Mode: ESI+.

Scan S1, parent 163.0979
1. 122.072: 100.00 [C6H8N3+ loss of C2H3N]
2. 54.035: 80.86 [C3H4N+]
3. 163.098: 79.20 [C8H11N4+ (precursor)]
4. 81.045: 77.54 [C4H5N2+ loss of C4H6N2]
5. 136.087: 40.06 [C7H10N3+ loss of HCN]
6. 140.082: 10.57
7. 95.061: 10.50 [C5H7N2+ loss of C3H4N2]
8. 82.053: 8.98
9. 123.079: 6.66
10. 68.050: 2.29
Which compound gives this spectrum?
Composition C8H11N4+; not identified further. Confidence 1.00. Eluted at 12.2 min.

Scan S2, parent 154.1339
1. 98.072: 100.00 [C4H8N3+ loss of C4H8]
2. 57.045: 32.84 [C2H5N2+ loss of C6H11N]
3. 57.071: 19.57 [C4H9+ loss of C4H7N3]
4. 81.045: 8.01 [C4H5N2+ loss of C4H11N]
5. 154.133: 4.68 [C8H16N3+ (precursor)]
6. 71.061: 1.98
7. 98.096: 1.35
8. 72.045: 1.12
9. 122.072: 1.10
Identity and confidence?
Likely formula C8H15N3 ([M+H]+, ion C8H16N3+). Confidence 0.95. Eluted at 12.2 min.

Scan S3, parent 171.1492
1. 89.071: 100.00 [C3H9N2O+ loss of C6H10]
2. 171.149: 88.43 [C9H19N2O+ (precursor)]
3. 72.045: 82.67 [C3H6NO+ loss of C6H13N]
4. 83.086: 24.95 [C6H11+ loss of C3H8N2O]
5. 55.055: 10.82 [C4H7+]
6. 74.061: 6.56 [C3H8NO+ loss of C6H11N]
7. 69.045: 4.79 [C3H5N2+]
8. 81.045: 4.21 [C4H5N2+ loss of C5H14O]
9. 112.112: 3.27
10. 109.040: 3.23
Annotation?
Likely formula C9H18N2O ([M+H]+, ion C9H19N2O+). Confidence 0.90. Eluted at 12.3 min.
Candidates for C9H18N2O [M+H]+, with the chance of each: 3-Cyclohexyl-1,1-dimethylurea, CN(C)C(=O)NC1CCCCC1: 14% | not listed: 86%

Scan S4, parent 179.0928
1. 137.082: 100.00 [C6H9N4+ loss of C2H2O]
2. 56.014: 35.33 [C2H2NO+]
3. 95.061: 25.88 [C5H7N2+ loss of C3H4N2O]
4. 97.040: 23.00 [C4H5N2O+ loss of C4H6N2]
5. 179.093: 23.00 [C8H11N4O+ (precursor)]
6. 68.050: 6.43 [C4H6N+]
7. 120.056: 4.95 [C6H6N3+ loss of C2H5NO]
8. 110.072: 4.25 [C5H8N3+ loss of C3H3NO]
9. 161.083: 3.63
10. 96.056: 3.35
Annotation?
Ion formula probably C8H11N4O+. Confidence 0.80. Eluted at 12.3 min.

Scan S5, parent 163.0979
1. 122.072: 100.00 [C6H8N3+ loss of C2H3N]
2. 54.035: 84.38 [C3H4N+]
3. 163.098: 77.25 [C8H11N4+ (precursor)]
4. 81.045: 74.76 [C4H5N2+ loss of C4H6N2]
5. 136.087: 41.41 [C7H10N3+ loss of HCN]
6. 95.061: 11.36 [C5H7N2+ loss of C3H4N2]
7. 140.082: 10.99
8. 82.053: 9.08
9. 123.079: 6.23
10. 68.050: 2.42
Which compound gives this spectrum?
Composition C8H11N4+; not identified further. Confidence 1.00. Eluted at 12.3 min.

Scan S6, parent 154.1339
1. 98.072: 100.00 [C4H8N3+ loss of C4H8]
2. 57.045: 34.16 [C2H5N2+ loss of C6H11N]
3. 57.071: 20.08 [C4H9+ loss of C4H7N3]
4. 81.045: 8.42 [C4H5N2+ loss of C4H11N]
5. 154.133: 4.17 [C8H16N3+ (precursor)]
6. 71.061: 1.77
7. 98.096: 1.18
8. 72.045: 1.13
Identity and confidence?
Likely formula C8H15N3 ([M+H]+, ion C8H16N3+). Confidence 0.95. Eluted at 12.3 min.

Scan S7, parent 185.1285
1. 185.129: 100.00 [C9H17N2O2+ (precursor)]
2. 125.107: 13.76 [C7H13N2+ loss of C2H4O2]
3. 96.081: 12.87 [C6H10N+ loss of C3H7NO2]
4. 74.097: 11.29 [C4H12N+]
5. 117.980: 6.67
6. 167.118: 5.45 [C9H15N2O+ loss of H2O]
7. 116.972: 4.94
8. 132.967: 3.02
9. 114.092: 2.73 [C6H12NO+ loss of C3H5NO]
10. 115.964: 2.36
Identity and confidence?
Composition C9H17N2O2+; not identified further. Confidence 0.99. Eluted at 12.3 min.

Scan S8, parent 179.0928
1. 137.082: 100.00 [C6H9N4+ loss of C2H2O]
2. 56.014: 32.25 [C2H2NO+]
3. 95.061: 26.68 [C5H7N2+ loss of C3H4N2O]
4. 97.040: 25.20 [C4H5N2O+ loss of C4H6N2]
5. 179.093: 24.71 [C8H11N4O+ (precursor)]
6. 68.050: 5.69 [C4H6N+]
7. 120.056: 4.42 [C6H6N3+ loss of C2H5NO]
8. 110.072: 3.85
9. 122.072: 3.78
10. 161.083: 3.34
Which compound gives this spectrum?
Ion formula probably C8H11N4O+. Confidence 0.80. Eluted at 12.4 min.

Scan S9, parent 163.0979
1. 122.071: 100.00 [C6H8N3+ loss of C2H3N]
2. 54.035: 81.88 [C3H4N+]
3. 163.098: 80.57 [C8H11N4+ (precursor)]
4. 81.045: 76.86 [C4H5N2+ loss of C4H6N2]
5. 136.087: 40.75 [C7H10N3+ loss of HCN]
6. 95.061: 10.86 [C5H7N2+ loss of C3H4N2]
7. 140.082: 10.34
8. 82.053: 9.06
9. 123.079: 6.81
10. 97.077: 1.92
Annotation?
Composition C8H11N4+; not identified further. Confidence 1.00. Eluted at 12.4 min.

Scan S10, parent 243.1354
1. 161.082: 100.00 [C8H9N4+ loss of C4H6N2]
2. 202.109: 96.00 [C10H12N5+ loss of C2H3N]
3. 220.120: 25.10
4. 179.093: 22.29
5. 243.136: 14.82 [C12H15N6+ (precursor)]
6. 120.056: 8.94 [C6H6N3+]
7. 74.097: 8.42
8. 79.022: 4.57
9. 203.115: 3.76
10. 65.933: 3.61
Annotation?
Composition C12H15N6+; not identified further. This ion alone may not settle the call. Confidence 0.98. Eluted at 12.4 min.

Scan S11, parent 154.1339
1. 98.072: 100.00 [C4H8N3+ loss of C4H8]
2. 57.045: 32.35 [C2H5N2+ loss of C6H11N]
3. 57.071: 19.84 [C4H9+ loss of C4H7N3]
4. 81.045: 8.26 [C4H5N2+ loss of C4H11N]
5. 154.133: 3.92 [C8H16N3+ (precursor)]
6. 71.061: 1.82
7. 98.097: 1.06
8. 122.071: 1.05
9. 72.045: 1.02
Best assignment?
Likely formula C8H15N3 ([M+H]+, ion C8H16N3+). Confidence 0.95. Eluted at 12.4 min.

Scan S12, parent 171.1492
1. 89.071: 100.00 [C3H9N2O+ loss of C6H10]
2. 171.149: 82.62 [C9H19N2O+ (precursor)]
3. 72.045: 71.44 [C3H6NO+ loss of C6H13N]
4. 83.086: 22.33 [C6H11+ loss of C3H8N2O]
5. 55.055: 8.69 [C4H7+]
6. 74.061: 6.22 [C3H8NO+ loss of C6H11N]
7. 69.045: 4.17 [C3H5N2+]
8. 90.975: 2.52
What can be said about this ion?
Likely formula C9H18N2O ([M+H]+, ion C9H19N2O+). Confidence 0.90. Eluted at 12.5 min.
Candidates for C9H18N2O [M+H]+, with the chance of each: 3-Cyclohexyl-1,1-dimethylurea, CN(C)C(=O)NC1CCCCC1: 14% | not listed: 86%

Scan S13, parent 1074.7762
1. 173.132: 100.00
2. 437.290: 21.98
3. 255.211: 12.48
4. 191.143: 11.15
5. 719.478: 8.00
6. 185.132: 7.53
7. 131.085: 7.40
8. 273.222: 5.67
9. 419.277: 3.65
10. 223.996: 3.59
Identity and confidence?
Unknown. Eluted at 12.5 min.

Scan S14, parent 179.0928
1. 137.082: 100.00 [C6H9N4+ loss of C2H2O]
2. 56.014: 35.16 [C2H2NO+]
3. 95.061: 27.42 [C5H7N2+ loss of C3H4N2O]
4. 179.093: 25.20 [C8H11N4O+ (precursor)]
5. 97.040: 22.56 [C4H5N2O+ loss of C4H6N2]
6. 120.056: 5.15 [C6H6N3+ loss of C2H5NO]
7. 68.050: 5.06 [C4H6N+]
8. 122.071: 3.66
9. 110.072: 3.65
10. 161.082: 2.94
Best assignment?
Ion formula probably C8H11N4O+. Confidence 0.80. Eluted at 12.5 min.

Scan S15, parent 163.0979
1. 122.072: 100.00 [C6H8N3+ loss of C2H3N]
2. 163.098: 79.39 [C8H11N4+ (precursor)]
3. 54.035: 77.05 [C3H4N+]
4. 81.045: 72.46 [C4H5N2+ loss of C4H6N2]
5. 136.087: 38.79 [C7H10N3+ loss of HCN]
6. 95.061: 10.64 [C5H7N2+ loss of C3H4N2]
7. 140.082: 10.14
8. 82.053: 8.33
9. 123.079: 5.95
10. 68.050: 2.26
Annotation?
Composition C8H11N4+; not identified further. Confidence 1.00. Eluted at 12.5 min.

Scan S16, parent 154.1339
1. 98.072: 100.00 [C4H8N3+ loss of C4H8]
2. 57.045: 35.13 [C2H5N2+ loss of C6H11N]
3. 57.071: 20.81 [C4H9+ loss of C4H7N3]
4. 81.045: 8.48 [C4H5N2+ loss of C4H11N]
5. 154.133: 4.11 [C8H16N3+ (precursor)]
6. 71.061: 1.92
7. 98.096: 1.34
8. 122.072: 1.13
9. 72.045: 1.05
Annotation?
Likely formula C8H15N3 ([M+H]+, ion C8H16N3+). Confidence 0.95. Eluted at 12.5 min.

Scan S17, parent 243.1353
1. 161.082: 100.00 [C8H9N4+ loss of C4H6N2]
2. 202.109: 97.46 [C10H12N5+ loss of C2H3N]
3. 216.991: 30.44
4. 220.119: 23.34
5. 243.135: 21.58 [C12H15N6+ (precursor)]
6. 179.093: 20.52
7. 74.097: 8.26
8. 120.056: 7.59 [C6H6N3+]
9. 83.061: 4.63 [C4H7N2+]
10. 209.093: 4.22
What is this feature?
Composition C12H15N6+; not identified further. This ion alone may not settle the call. Confidence 0.98. Eluted at 12.5 min.

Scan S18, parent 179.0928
1. 137.082: 100.00 [C6H9N4+ loss of C2H2O]
2. 56.014: 35.18 [C2H2NO+]
3. 95.061: 26.25 [C5H7N2+ loss of C3H4N2O]
4. 179.093: 24.35 [C8H11N4O+ (precursor)]
5. 97.040: 22.99 [C4H5N2O+ loss of C4H6N2]
6. 68.050: 5.82 [C4H6N+]
7. 120.056: 4.77 [C6H6N3+ loss of C2H5NO]
8. 110.072: 4.50 [C5H8N3+ loss of C3H3NO]
9. 122.072: 4.02 [C6H8N3+ loss of C2H3NO]
10. 161.082: 2.70
Best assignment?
Ion formula probably C8H11N4O+. Confidence 0.80. Eluted at 12.6 min.

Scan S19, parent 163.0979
1. 122.072: 100.00 [C6H8N3+ loss of C2H3N]
2. 163.098: 78.08 [C8H11N4+ (precursor)]
3. 81.045: 74.56 [C4H5N2+ loss of C4H6N2]
4. 54.035: 72.90 [C3H4N+]
5. 136.087: 39.33 [C7H10N3+ loss of HCN]
6. 95.061: 11.18 [C5H7N2+ loss of C3H4N2]
7. 140.082: 10.72
8. 82.053: 9.21
9. 123.079: 6.21
10. 97.077: 2.82
Identity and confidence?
Composition C8H11N4+; not identified further. Confidence 1.00. Eluted at 12.6 min.

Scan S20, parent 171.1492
1. 89.072: 100.00 [C3H9N2O+ loss of C6H10]
2. 171.149: 94.09 [C9H19N2O+ (precursor)]
3. 72.045: 82.37 [C3H6NO+ loss of C6H13N]
4. 83.086: 26.05 [C6H11+ loss of C3H8N2O]
5. 55.055: 9.15 [C4H7+]
6. 69.045: 6.55 [C3H5N2+]
7. 74.061: 4.92 [C3H8NO+ loss of C6H11N]
8. 162.163: 2.88
Identity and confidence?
Likely formula C9H18N2O ([M+H]+, ion C9H19N2O+). Confidence 0.90. Eluted at 12.6 min.
Candidates for C9H18N2O [M+H]+, with the chance of each: 3-Cyclohexyl-1,1-dimethylurea, CN(C)C(=O)NC1CCCCC1: 14% | not listed: 86%

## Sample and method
Instrument: Q Exactive HF
Run type: blank
Study: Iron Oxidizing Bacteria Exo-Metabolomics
